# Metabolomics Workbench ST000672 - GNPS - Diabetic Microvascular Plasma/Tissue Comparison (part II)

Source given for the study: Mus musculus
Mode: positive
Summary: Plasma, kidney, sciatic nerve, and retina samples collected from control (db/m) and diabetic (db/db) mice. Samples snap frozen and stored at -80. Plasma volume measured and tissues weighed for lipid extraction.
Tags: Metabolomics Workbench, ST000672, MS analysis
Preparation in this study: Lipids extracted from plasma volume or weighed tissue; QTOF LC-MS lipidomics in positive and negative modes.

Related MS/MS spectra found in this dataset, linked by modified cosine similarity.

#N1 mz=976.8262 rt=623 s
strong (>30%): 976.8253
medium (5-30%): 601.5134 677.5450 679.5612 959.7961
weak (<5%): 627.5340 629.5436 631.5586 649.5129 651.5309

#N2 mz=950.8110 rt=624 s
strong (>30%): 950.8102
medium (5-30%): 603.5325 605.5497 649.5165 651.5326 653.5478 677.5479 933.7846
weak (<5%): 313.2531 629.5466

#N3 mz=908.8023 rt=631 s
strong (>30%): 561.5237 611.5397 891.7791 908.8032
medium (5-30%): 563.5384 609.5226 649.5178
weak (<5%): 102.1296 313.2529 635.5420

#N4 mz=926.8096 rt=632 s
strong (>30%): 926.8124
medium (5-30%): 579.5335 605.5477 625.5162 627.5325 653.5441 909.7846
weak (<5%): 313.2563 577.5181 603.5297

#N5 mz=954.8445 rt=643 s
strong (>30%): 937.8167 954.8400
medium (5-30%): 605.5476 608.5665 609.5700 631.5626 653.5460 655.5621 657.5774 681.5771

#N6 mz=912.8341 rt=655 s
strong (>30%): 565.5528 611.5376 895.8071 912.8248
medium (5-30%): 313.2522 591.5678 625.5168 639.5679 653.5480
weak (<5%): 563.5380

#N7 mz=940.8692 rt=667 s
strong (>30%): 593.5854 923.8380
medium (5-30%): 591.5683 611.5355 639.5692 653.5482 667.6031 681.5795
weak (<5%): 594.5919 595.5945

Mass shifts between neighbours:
N2 vs N4: delta m/z 24.0015, +C2
N5 vs N4: delta m/z 28.0349, +C2H4
N2 vs N3: delta m/z 42.0087, +C2H2O
N1 vs N2: delta m/z 26.0152, +C2H2
N6 vs N3: delta m/z 4.0318, +H4
N7 vs N6: delta m/z 28.0351, +C2H4

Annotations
N4: Likely formula C59H104O6 ([M+NH4]+, ion C59H108NO6+).
N2: Formula only (level 4): ion C61H108NO6+; adduct uncertain.
N5: Level 4: C61H112NO6+.
N3: Likely formula C59H102O5 ([M+NH4]+, ion C59H106NO5+).
N1: Precursor ion composition C63H110NO6+; no structure assigned.
N6: Tentative: TG O-56:5 (C59H106O5, [M+NH4]+).
N7: Likely formula C61H110O5 ([M+NH4]+, ion C61H114NO5+).
